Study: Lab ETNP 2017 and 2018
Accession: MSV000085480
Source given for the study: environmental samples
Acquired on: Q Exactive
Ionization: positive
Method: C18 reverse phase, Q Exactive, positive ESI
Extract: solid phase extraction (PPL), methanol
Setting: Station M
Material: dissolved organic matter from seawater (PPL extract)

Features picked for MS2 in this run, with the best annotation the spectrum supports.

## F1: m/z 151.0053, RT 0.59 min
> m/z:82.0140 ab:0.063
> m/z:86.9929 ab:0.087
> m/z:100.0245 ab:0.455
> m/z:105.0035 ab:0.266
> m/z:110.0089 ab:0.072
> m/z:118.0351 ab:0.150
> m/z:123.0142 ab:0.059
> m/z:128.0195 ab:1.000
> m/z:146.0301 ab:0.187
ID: No confident match or formula.

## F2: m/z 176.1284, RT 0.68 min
> m/z:84.0446 ab:0.186 assignment:C4H6NO+ (C4H12O2 lost)
> m/z:102.0551 ab:0.079 assignment:C4H8NO2+ (C4H10O lost)
> m/z:116.0708 ab:0.378 assignment:C5H10NO2+ (C3H8O lost)
> m/z:116.1071 ab:0.178 assignment:C6H14NO+ (C2H4O2 lost)
> m/z:134.0813 ab:1.000 assignment:C5H12NO3+ (C3H6 lost)
> m/z:144.0657 ab:0.089
> m/z:176.1284 ab:0.901 assignment:precursor
ID: Likely formula C8H17NO3 ([M+H]+, ion C8H18NO3+).

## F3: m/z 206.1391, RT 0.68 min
> m/z:83.0494 ab:0.089 assignment:C5H7O+ (C4H13NO3 lost)
> m/z:86.0966 ab:0.160 assignment:C5H12N+ (C4H8O4 lost)
> m/z:88.0759 ab:0.303 assignment:C4H10NO+ (C5H10O3 lost)
> m/z:98.0602 ab:0.369 assignment:C5H8NO+ (C4H12O3 lost)
> m/z:100.0758 ab:0.130 assignment:C5H10NO+ (C4H10O3 lost)
> m/z:101.0599 ab:0.095 assignment:C5H9O2+ (C4H11NO2 lost)
> m/z:102.0551 ab:0.095 assignment:C4H8NO2+ (C5H12O2 lost)
> m/z:104.1071 ab:0.602 assignment:C5H14NO+ (C4H6O3 lost)
> m/z:112.0759 ab:0.285 assignment:C6H10NO+ (C3H10O3 lost)
> m/z:113.0600 ab:0.127 assignment:C6H9O2+ (C3H11NO2 lost)
> m/z:114.0916 ab:0.106 assignment:C6H12NO+ (C3H8O3 lost)
> m/z:116.0708 ab:0.129 assignment:C5H10NO2+ (C4H10O2 lost)
> m/z:116.1072 ab:0.236 assignment:C6H14NO+ (C3H6O3 lost)
> m/z:124.0759 ab:0.092 assignment:C7H10NO+ (C2H10O3 lost)
> m/z:128.0708 ab:0.092 assignment:C6H10NO2+ (C3H10O2 lost)
> m/z:132.1021 ab:0.210 assignment:C6H14NO2+ (C3H6O2 lost)
> m/z:142.0866 ab:0.186 assignment:C7H12NO2+ (C2H8O2 lost)
> m/z:144.1021 ab:0.118 assignment:C7H14NO2+ (C2H6O2 lost)
> m/z:156.1021 ab:0.146 assignment:C8H14NO2+ (CH6O2 lost)
> m/z:174.1127 ab:0.503 assignment:C8H16NO3+ (CH4O lost)
> m/z:188.1286 ab:0.170 assignment:C9H18NO3+ (H2O lost)
> m/z:206.1389 ab:1.000 assignment:precursor
ID: Ion formula C9H20NO4+; adduct and structure open.

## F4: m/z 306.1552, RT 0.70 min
> m/z:81.0338 ab:0.065 assignment:C5H5O+
> m/z:85.0286 ab:0.070 assignment:C4H5O2+
> m/z:87.0443 ab:0.438 assignment:C4H7O2+
> m/z:88.0761 ab:0.177 assignment:C4H10NO+
> m/z:94.0652 ab:0.086 assignment:C6H8N+
> m/z:98.0602 ab:0.164 assignment:C5H8NO+
> m/z:112.0761 ab:0.073 assignment:C6H10NO+ (C7H14O6 lost)
> m/z:113.0598 ab:0.074 assignment:C6H9O2+ (C7H15NO5 lost)
> m/z:127.0393 ab:0.063 assignment:C6H7O3+ (C7H17NO4 lost)
> m/z:130.0865 ab:1.000 assignment:C6H12NO2+ (C7H12O5 lost)
> m/z:138.0552 ab:0.055 assignment:C7H8NO2+ (C6H16O5 lost)
> m/z:139.0394 ab:0.068 assignment:C7H7O3+ (C6H17NO4 lost)
> m/z:144.1023 ab:0.082 assignment:C7H14NO2+ (C6H10O5 lost)
> m/z:157.0503 ab:0.062 assignment:C7H9O4+ (C6H15NO3 lost)
> m/z:178.0873 ab:0.051 assignment:C10H12NO2+ (C3H12O5 lost)
> m/z:195.0662 ab:0.057 assignment:C10H11O4+ (C3H13NO3 lost)
> m/z:204.1236 ab:0.114 assignment:C9H18NO4+ (C4H6O3 lost)
> m/z:240.0326 ab:0.055
> m/z:256.1180 ab:0.107 assignment:C12H18NO5+ (CH6O2 lost)
> m/z:264.9668 ab:0.062
> m/z:274.1286 ab:0.212 assignment:C12H20NO6+ (CH4O lost)
> m/z:288.1439 ab:0.173 assignment:C13H22NO6+ (H2O lost)
ID: Ion formula C13H24NO7+; adduct and structure open.

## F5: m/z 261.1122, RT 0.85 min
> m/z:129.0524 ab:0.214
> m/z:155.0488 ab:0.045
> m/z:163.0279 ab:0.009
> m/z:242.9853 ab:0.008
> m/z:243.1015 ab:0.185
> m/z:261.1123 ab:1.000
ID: No annotation.

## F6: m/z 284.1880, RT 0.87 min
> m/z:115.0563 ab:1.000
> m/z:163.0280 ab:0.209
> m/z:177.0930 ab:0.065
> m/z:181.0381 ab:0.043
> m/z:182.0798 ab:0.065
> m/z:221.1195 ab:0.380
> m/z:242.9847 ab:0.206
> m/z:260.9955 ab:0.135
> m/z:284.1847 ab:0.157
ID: Unknown.

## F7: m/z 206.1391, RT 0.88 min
> m/z:86.0966 ab:0.212 assignment:C5H12N+ (C4H8O4 lost)
> m/z:88.0759 ab:0.186 assignment:C4H10NO+ (C5H10O3 lost)
> m/z:98.0603 ab:0.058 assignment:C5H8NO+ (C4H12O3 lost)
> m/z:100.0758 ab:0.051 assignment:C5H10NO+ (C4H10O3 lost)
> m/z:102.0550 ab:0.092 assignment:C4H8NO2+ (C5H12O2 lost)
> m/z:103.0391 ab:0.103 assignment:C4H7O3+ (C5H13NO lost)
> m/z:104.1072 ab:1.000 assignment:C5H14NO+ (C4H6O3 lost)
> m/z:112.0760 ab:0.078 assignment:C6H10NO+ (C3H10O3 lost)
> m/z:113.0598 ab:0.047 assignment:C6H9O2+ (C3H11NO2 lost)
> m/z:116.0707 ab:0.045 assignment:C5H10NO2+ (C4H10O2 lost)
> m/z:116.1072 ab:0.346 assignment:C6H14NO+ (C3H6O3 lost)
> m/z:128.0709 ab:0.055 assignment:C6H10NO2+ (C3H10O2 lost)
> m/z:132.1021 ab:0.102 assignment:C6H14NO2+ (C3H6O2 lost)
> m/z:135.9457 ab:0.089
> m/z:142.0867 ab:0.057 assignment:C7H12NO2+ (C2H8O2 lost)
> m/z:144.1022 ab:0.115 assignment:C7H14NO2+ (C2H6O2 lost)
> m/z:146.0815 ab:0.047 assignment:C6H12NO3+ (C3H8O lost)
> m/z:153.9562 ab:0.077
> m/z:174.1128 ab:0.244 assignment:C8H16NO3+ (CH4O lost)
> m/z:175.9772 ab:0.050
> m/z:188.1286 ab:0.116 assignment:C9H18NO3+ (H2O lost)
> m/z:206.1388 ab:0.610 assignment:precursor
ID: Ion formula C9H20NO4+; adduct and structure open.

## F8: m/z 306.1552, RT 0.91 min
> m/z:86.0601 ab:0.037 assignment:C4H8NO+
> m/z:87.0443 ab:0.210 assignment:C4H7O2+
> m/z:88.0762 ab:0.066 assignment:C4H10NO+
> m/z:94.0653 ab:0.072 assignment:C6H8N+
> m/z:95.0496 ab:0.037 assignment:C6H7O+
> m/z:98.0604 ab:0.080 assignment:C5H8NO+
> m/z:111.0443 ab:0.038 assignment:C6H7O2+ (C7H17NO5 lost)
> m/z:113.0603 ab:0.040 assignment:C6H9O2+ (C7H15NO5 lost)
> m/z:115.0392 ab:0.045 assignment:C5H7O3+ (C8H17NO4 lost)
> m/z:126.0915 ab:0.047 assignment:C7H12NO+ (C6H12O6 lost)
> m/z:130.0865 ab:0.487 assignment:C6H12NO2+ (C7H12O5 lost)
> m/z:139.0392 ab:0.047 assignment:C7H7O3+ (C6H17NO4 lost)
> m/z:150.0551 ab:0.041 assignment:C8H8NO2+ (C5H16O5 lost)
> m/z:169.0493 ab:0.043
> m/z:204.1245 ab:0.130
> m/z:226.1452 ab:0.039
> m/z:238.1074 ab:0.034 assignment:C12H16NO4+ (CH8O3 lost)
> m/z:256.1191 ab:0.038 assignment:C12H18NO5+ (CH6O2 lost)
> m/z:270.1366 ab:0.037
> m/z:274.1283 ab:0.147 assignment:C12H20NO6+ (CH4O lost)
> m/z:288.1442 ab:0.092 assignment:C13H22NO6+ (H2O lost)
> m/z:306.1567 ab:1.000 assignment:precursor
ID: Ion formula C13H24NO7+; adduct and structure open.

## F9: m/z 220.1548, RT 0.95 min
> m/z:81.0338 ab:0.032 assignment:C5H5O+ (C5H17NO3 lost)
> m/z:83.0494 ab:0.041 assignment:C5H7O+ (C5H15NO3 lost)
> m/z:85.0287 ab:0.141 assignment:C4H5O2+ (C6H17NO2 lost)
> m/z:85.0651 ab:0.124 assignment:C5H9O+ (C5H13NO3 lost)
> m/z:88.0759 ab:0.032
> m/z:97.0649 ab:0.036 assignment:C6H9O+ (C4H13NO3 lost)
> m/z:98.0968 ab:0.030
> m/z:99.0443 ab:0.105 assignment:C5H7O2+ (C5H15NO2 lost)
> m/z:101.0602 ab:0.033 assignment:C5H9O2+ (C5H13NO2 lost)
> m/z:102.0916 ab:0.034
> m/z:110.0603 ab:0.027
> m/z:111.0808 ab:0.053 assignment:C7H11O+ (C3H11NO3 lost)
> m/z:112.0762 ab:0.037
> m/z:113.0599 ab:0.429 assignment:C6H9O2+ (C4H13NO2 lost)
> m/z:124.0756 ab:0.031
> m/z:126.0554 ab:0.028
> m/z:126.0915 ab:0.065
> m/z:146.1181 ab:0.025
> m/z:156.1019 ab:0.028 assignment:C8H14NO2+ (C2H8O2 lost)
> m/z:185.0449 ab:0.028
> m/z:188.1286 ab:0.094 assignment:C9H18NO3+ (CH4O lost)
> m/z:220.1548 ab:1.000 assignment:precursor
ID: Ion formula C10H22NO4+; adduct and structure open.

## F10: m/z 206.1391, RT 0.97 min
> m/z:84.0810 ab:0.128 assignment:C5H10N+ (C4H10O4 lost)
> m/z:86.0604 ab:0.136 assignment:C4H8NO+ (C5H12O3 lost)
> m/z:88.0759 ab:0.457 assignment:C4H10NO+ (C5H10O3 lost)
> m/z:97.0649 ab:0.109 assignment:C6H9O+ (C3H11NO3 lost)
> m/z:98.0602 ab:0.813 assignment:C5H8NO+ (C4H12O3 lost)
> m/z:100.0758 ab:0.195 assignment:C5H10NO+ (C4H10O3 lost)
> m/z:101.0599 ab:0.103 assignment:C5H9O2+ (C4H11NO2 lost)
> m/z:102.0551 ab:0.115 assignment:C4H8NO2+ (C5H12O2 lost)
> m/z:104.1070 ab:0.122 assignment:C5H14NO+ (C4H6O3 lost)
> m/z:112.0759 ab:1.000 assignment:C6H10NO+ (C3H10O3 lost)
> m/z:113.0600 ab:0.188 assignment:C6H9O2+ (C3H11NO2 lost)
> m/z:114.0916 ab:0.257 assignment:C6H12NO+ (C3H8O3 lost)
> m/z:116.0709 ab:0.160 assignment:C5H10NO2+ (C4H10O2 lost)
> m/z:118.0865 ab:0.189 assignment:C5H12NO2+ (C4H8O2 lost)
> m/z:124.0760 ab:0.145 assignment:C7H10NO+ (C2H10O3 lost)
> m/z:128.0706 ab:0.129 assignment:C6H10NO2+ (C3H10O2 lost)
> m/z:132.1022 ab:0.355 assignment:C6H14NO2+ (C3H6O2 lost)
> m/z:142.0865 ab:0.373 assignment:C7H12NO2+ (C2H8O2 lost)
> m/z:156.1023 ab:0.154 assignment:C8H14NO2+ (CH6O2 lost)
> m/z:174.1129 ab:0.789 assignment:C8H16NO3+ (CH4O lost)
> m/z:188.1290 ab:0.110 assignment:C9H18NO3+ (H2O lost)
> m/z:206.1386 ab:0.656 assignment:precursor
ID: Ion formula C9H20NO4+; adduct and structure open.

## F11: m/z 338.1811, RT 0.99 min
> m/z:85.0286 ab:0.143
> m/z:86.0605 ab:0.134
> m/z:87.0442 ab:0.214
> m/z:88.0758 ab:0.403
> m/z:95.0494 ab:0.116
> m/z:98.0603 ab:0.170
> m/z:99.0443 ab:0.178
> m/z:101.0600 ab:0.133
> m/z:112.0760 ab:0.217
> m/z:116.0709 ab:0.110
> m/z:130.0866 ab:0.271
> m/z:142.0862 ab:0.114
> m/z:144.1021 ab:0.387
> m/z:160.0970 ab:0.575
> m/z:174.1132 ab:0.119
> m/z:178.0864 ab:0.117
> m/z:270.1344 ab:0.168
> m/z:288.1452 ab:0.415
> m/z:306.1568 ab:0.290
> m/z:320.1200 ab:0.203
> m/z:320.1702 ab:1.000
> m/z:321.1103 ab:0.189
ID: Not annotated.

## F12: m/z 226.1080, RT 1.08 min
> m/z:134.0603 ab:0.047 assignment:C8H8NO+ (C3H8O3 lost)
> m/z:148.0760 ab:1.000 assignment:C9H10NO+ (C2H6O3 lost)
> m/z:162.0077 ab:0.035
> m/z:176.0710 ab:0.239 assignment:C10H10NO2+ (CH6O2 lost)
> m/z:190.0864 ab:0.036
> m/z:194.0811 ab:0.052 assignment:C10H12NO3+ (CH4O lost)
> m/z:208.0972 ab:0.068 assignment:C11H14NO3+ (H2O lost)
> m/z:226.1077 ab:0.185 assignment:precursor
ID: Likely formula C11H15NO4 ([M+H]+, ion C11H16NO4+).

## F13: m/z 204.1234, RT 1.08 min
> m/z:88.0759 ab:0.093 assignment:C4H10NO+ (C5H8O3 lost)
> m/z:95.0494 ab:1.000 assignment:C6H7O+ (C3H11NO3 lost)
> m/z:97.0650 ab:0.383 assignment:C6H9O+ (C3H9NO3 lost)
> m/z:98.0603 ab:0.111 assignment:C5H8NO+ (C4H10O3 lost)
> m/z:99.0441 ab:0.076 assignment:C5H7O2+ (C4H11NO2 lost)
> m/z:100.0396 ab:0.087 assignment:C4H6NO2+ (C5H12O2 lost)
> m/z:109.0652 ab:0.074 assignment:C7H9O+ (C2H9NO3 lost)
> m/z:110.0604 ab:0.087 assignment:C6H8NO+ (C3H10O3 lost)
> m/z:111.0444 ab:0.101 assignment:C6H7O2+ (C3H11NO2 lost)
> m/z:126.0553 ab:0.131 assignment:C6H8NO2+ (C3H10O2 lost)
> m/z:129.0912 ab:0.131 assignment:C7H13O2+ (C2H5NO2 lost)
> m/z:130.0865 ab:0.098 assignment:C6H12NO2+ (C3H6O2 lost)
> m/z:136.0760 ab:0.194 assignment:C8H10NO+ (CH8O3 lost)
> m/z:138.0554 ab:0.085 assignment:C7H8NO2+ (C2H10O2 lost)
> m/z:140.1072 ab:0.181 assignment:C8H14NO+ (CH2O2 + H2O lost)
> m/z:154.0867 ab:0.222 assignment:C8H12NO2+ (CH6O2 lost)
> m/z:155.0705 ab:0.160 assignment:C8H11O3+ (CH7NO lost)
> m/z:168.1023 ab:0.617 assignment:C9H14NO2+ (2 H2O lost)
> m/z:169.0864 ab:0.459 assignment:C9H13O3+ (H2O + NH3 lost)
> m/z:172.0966 ab:0.074 assignment:C8H14NO3+ (CH4O lost)
> m/z:186.1128 ab:0.176 assignment:C9H16NO3+ (H2O lost)
> m/z:204.1211 ab:0.199 assignment:precursor
ID: Ion formula C9H18NO4+; adduct and structure open.

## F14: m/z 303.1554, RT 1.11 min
> m/z:82.0655 ab:0.011 assignment:C5H8N+
> m/z:97.0763 ab:0.017 assignment:C5H9N2+
> m/z:110.0602 ab:0.012 assignment:C6H8NO+ (C7H15NO5 lost)
> m/z:112.0757 ab:0.021 assignment:C6H10NO+ (C7H13NO5 lost)
> m/z:123.0918 ab:0.018 assignment:C7H11N2+ (C6H12O6 lost)
> m/z:124.0759 ab:0.012 assignment:C7H10NO+ (C6H13NO5 lost)
> m/z:127.0869 ab:0.025 assignment:C6H11N2O+ (C7H12O5 lost)
> m/z:128.0707 ab:0.011 assignment:C6H10NO2+ (C7H13NO4 lost)
> m/z:152.0711 ab:0.009 assignment:C8H10NO2+ (C5H13NO4 lost)
> m/z:155.1179 ab:0.012 assignment:C8H15N2O+ (C5H8O5 lost)
> m/z:193.0985 ab:0.010 assignment:C10H13N2O2+ (C3H10O4 lost)
> m/z:194.0821 ab:0.012 assignment:C10H12NO3+ (C3H11NO3 lost)
> m/z:201.1237 ab:0.065 assignment:C9H17N2O3+ (C4H6O3 lost)
> m/z:209.0931 ab:0.012 assignment:C10H13N2O3+ (C3H10O3 lost)
> m/z:211.1084 ab:0.013 assignment:C10H15N2O3+ (C3H8O3 lost)
> m/z:225.1240 ab:0.017 assignment:C11H17N2O3+ (C2H6O3 lost)
> m/z:227.1030 ab:0.010 assignment:C10H15N2O4+ (C3H8O2 lost)
> m/z:243.1346 ab:0.121 assignment:C11H19N2O4+ (C2H4O2 lost)
> m/z:267.1346 ab:0.009 assignment:C13H19N2O4+ (2 H2O lost)
> m/z:271.1296 ab:0.018 assignment:C12H19N2O5+ (CH4O lost)
> m/z:285.1450 ab:0.062 assignment:C13H21N2O5+ (H2O lost)
> m/z:303.1561 ab:1.000 assignment:precursor
ID: Likely formula C13H22N2O6 ([M+H]+, ion C13H23N2O6+).

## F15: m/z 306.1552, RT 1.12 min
> m/z:85.0287 ab:0.121 assignment:C4H5O2+
> m/z:87.0443 ab:0.436 assignment:C4H7O2+
> m/z:88.0761 ab:0.110 assignment:C4H10NO+
> m/z:98.0602 ab:0.154 assignment:C5H8NO+
> m/z:111.0442 ab:0.043 assignment:C6H7O2+ (C7H17NO5 lost)
> m/z:112.0766 ab:0.052 assignment:C6H10NO+ (C7H14O6 lost)
> m/z:113.0599 ab:0.043 assignment:C6H9O2+ (C7H15NO5 lost)
> m/z:116.0709 ab:0.051 assignment:C5H10NO2+ (C8H14O5 lost)
> m/z:127.0393 ab:0.063 assignment:C6H7O3+ (C7H17NO4 lost)
> m/z:130.0866 ab:1.000 assignment:C6H12NO2+ (C7H12O5 lost)
> m/z:136.0761 ab:0.047 assignment:C8H10NO+ (C5H14O6 lost)
> m/z:139.0388 ab:0.066 assignment:C7H7O3+ (C6H17NO4 lost)
> m/z:164.0704 ab:0.043 assignment:C9H10NO2+ (C4H14O5 lost)
> m/z:181.0504 ab:0.048
> m/z:186.1128 ab:0.042 assignment:C9H16NO3+ (C4H8O4 lost)
> m/z:204.1235 ab:0.079 assignment:C9H18NO4+ (C4H6O3 lost)
> m/z:270.1353 ab:0.048
> m/z:274.1285 ab:0.151 assignment:C12H20NO6+ (CH4O lost)
> m/z:288.1459 ab:0.141
> m/z:288.1711 ab:0.098
> m/z:289.1203 ab:0.092
> m/z:289.1557 ab:0.046
ID: Ion formula C13H24NO7+; adduct and structure open.

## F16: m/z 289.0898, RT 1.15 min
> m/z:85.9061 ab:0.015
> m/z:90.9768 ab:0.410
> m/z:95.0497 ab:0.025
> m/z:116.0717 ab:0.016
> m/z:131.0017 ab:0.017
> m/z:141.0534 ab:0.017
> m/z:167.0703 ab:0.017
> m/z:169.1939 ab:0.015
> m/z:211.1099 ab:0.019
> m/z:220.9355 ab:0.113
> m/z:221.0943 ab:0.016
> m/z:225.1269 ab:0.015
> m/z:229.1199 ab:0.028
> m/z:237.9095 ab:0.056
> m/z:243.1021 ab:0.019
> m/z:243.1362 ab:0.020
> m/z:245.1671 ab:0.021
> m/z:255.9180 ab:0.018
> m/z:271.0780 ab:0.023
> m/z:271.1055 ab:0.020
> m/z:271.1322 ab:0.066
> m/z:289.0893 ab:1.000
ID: Unassigned.

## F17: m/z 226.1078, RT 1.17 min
> m/z:84.9600 ab:0.035
> m/z:133.0526 ab:0.032
> m/z:134.0602 ab:0.045 assignment:C8H8NO+ (C3H8O3 lost)
> m/z:148.0760 ab:1.000 assignment:C9H10NO+ (C2H6O3 lost)
> m/z:162.0076 ab:0.054
> m/z:176.0710 ab:0.238 assignment:C10H10NO2+ (CH6O2 lost)
> m/z:194.0809 ab:0.040
> m/z:208.0970 ab:0.070 assignment:C11H14NO3+ (H2O lost)
> m/z:226.1074 ab:0.231 assignment:precursor
ID: Ion formula C11H16NO4+; adduct and structure open.

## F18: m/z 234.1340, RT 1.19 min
> m/z:83.0493 ab:0.109 assignment:C5H7O+ (C5H13NO4 lost)
> m/z:84.0811 ab:0.109 assignment:C5H10N+ (C5H10O5 lost)
> m/z:84.9599 ab:0.108
> m/z:87.0444 ab:0.150 assignment:C4H7O2+ (C6H13NO3 lost)
> m/z:90.0552 ab:0.190 assignment:C3H8NO2+ (C7H12O3 lost)
> m/z:95.0493 ab:0.118 assignment:C6H7O+ (C4H13NO4 lost)
> m/z:99.0441 ab:0.335 assignment:C5H7O2+ (C5H13NO3 lost)
> m/z:104.0708 ab:1.000 assignment:C4H10NO2+ (C6H10O3 lost)
> m/z:110.0603 ab:0.544 assignment:C6H8NO+ (C4H12O4 lost)
> m/z:111.0440 ab:0.111 assignment:C6H7O2+ (C4H13NO3 lost)
> m/z:113.0600 ab:0.251 assignment:C6H9O2+ (C4H11NO3 lost)
> m/z:124.0758 ab:0.185 assignment:C7H10NO+ (C3H10O4 lost)
> m/z:125.0598 ab:0.267 assignment:C7H9O2+ (C3H11NO3 lost)
> m/z:142.0865 ab:0.155 assignment:C7H12NO2+ (C3H8O3 lost)
> m/z:152.0709 ab:0.383 assignment:C8H10NO2+ (C2H10O3 lost)
> m/z:155.0702 ab:0.148 assignment:C8H11O3+ (C2H9NO2 lost)
> m/z:167.0705 ab:0.791 assignment:C9H11O3+ (CH9NO2 lost)
> m/z:169.0860 ab:0.135 assignment:C9H13O3+ (CH7NO2 lost)
> m/z:184.0972 ab:0.620 assignment:C9H14NO3+ (CH6O2 lost)
> m/z:202.1080 ab:0.462 assignment:C9H16NO4+ (CH4O lost)
> m/z:210.9506 ab:0.188
> m/z:216.1392 ab:0.105
ID: Ion formula C10H20NO5+; adduct and structure open.

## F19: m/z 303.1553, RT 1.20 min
> m/z:83.0608 ab:0.013 assignment:C4H7N2+
> m/z:97.0762 ab:0.014 assignment:C5H9N2+
> m/z:110.0603 ab:0.016 assignment:C6H8NO+ (C7H15NO5 lost)
> m/z:112.0757 ab:0.017 assignment:C6H10NO+ (C7H13NO5 lost)
> m/z:125.0714 ab:0.031 assignment:C6H9N2O+ (C7H14O5 lost)
> m/z:127.0869 ab:0.027 assignment:C6H11N2O+ (C7H12O5 lost)
> m/z:128.0710 ab:0.029 assignment:C6H10NO2+ (C7H13NO4 lost)
> m/z:145.1016 ab:0.013 assignment:C11H13+ (C2H10N2O6 lost)
> m/z:155.1183 ab:0.017 assignment:C8H15N2O+ (C5H8O5 lost)
> m/z:163.0764 ab:0.014 assignment:C10H11O2+ (C3H12N2O4 lost)
> m/z:183.1146 ab:0.016
> m/z:194.0812 ab:0.013 assignment:C10H12NO3+ (C3H11NO3 lost)
> m/z:201.1234 ab:0.074 assignment:C9H17N2O3+ (C4H6O3 lost)
> m/z:209.0934 ab:0.015 assignment:C10H13N2O3+ (C3H10O3 lost)
> m/z:225.1248 ab:0.021
> m/z:243.1349 ab:0.164 assignment:C11H19N2O4+ (C2H4O2 lost)
> m/z:258.1141 ab:0.014
> m/z:271.0774 ab:0.018
> m/z:271.1302 ab:0.033 assignment:C12H19N2O5+ (CH4O lost)
> m/z:285.0939 ab:0.020
> m/z:285.1451 ab:0.110 assignment:C13H21N2O5+ (H2O lost)
> m/z:303.1569 ab:1.000 assignment:precursor
ID: Likely formula C13H22N2O6 ([M+H]+, ion C13H23N2O6+).

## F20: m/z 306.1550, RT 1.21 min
> m/z:85.0288 ab:0.147 assignment:C4H5O2+
> m/z:87.0443 ab:0.302 assignment:C4H7O2+
> m/z:88.0759 ab:0.134 assignment:C4H10NO+
> m/z:94.0655 ab:0.090 assignment:C6H8N+
> m/z:95.0498 ab:0.063 assignment:C6H7O+
> m/z:98.0604 ab:0.165 assignment:C5H8NO+
> m/z:101.0598 ab:0.063 assignment:C5H9O2+
> m/z:111.0806 ab:0.248 assignment:C7H11O+ (C6H13NO6 lost)
> m/z:115.0389 ab:0.070 assignment:C5H7O3+ (C8H17NO4 lost)
> m/z:122.0608 ab:0.071 assignment:C7H8NO+ (C6H16O6 lost)
> m/z:130.0866 ab:1.000 assignment:C6H12NO2+ (C7H12O5 lost)
> m/z:139.0391 ab:0.096 assignment:C7H7O3+ (C6H17NO4 lost)
> m/z:144.1017 ab:0.065 assignment:C7H14NO2+ (C6H10O5 lost)
> m/z:167.0345 ab:0.070 assignment:C8H7O4+ (C5H17NO3 lost)
> m/z:181.0496 ab:0.070
> m/z:196.1194 ab:0.062
> m/z:204.1245 ab:0.068
> m/z:206.0841 ab:0.065
> m/z:274.1283 ab:0.158 assignment:C12H20NO6+ (CH4O lost)
> m/z:288.1427 ab:0.179
> m/z:288.1702 ab:0.164
> m/z:289.1191 ab:0.074
ID: Ion formula C13H24NO7+; adduct and structure open.
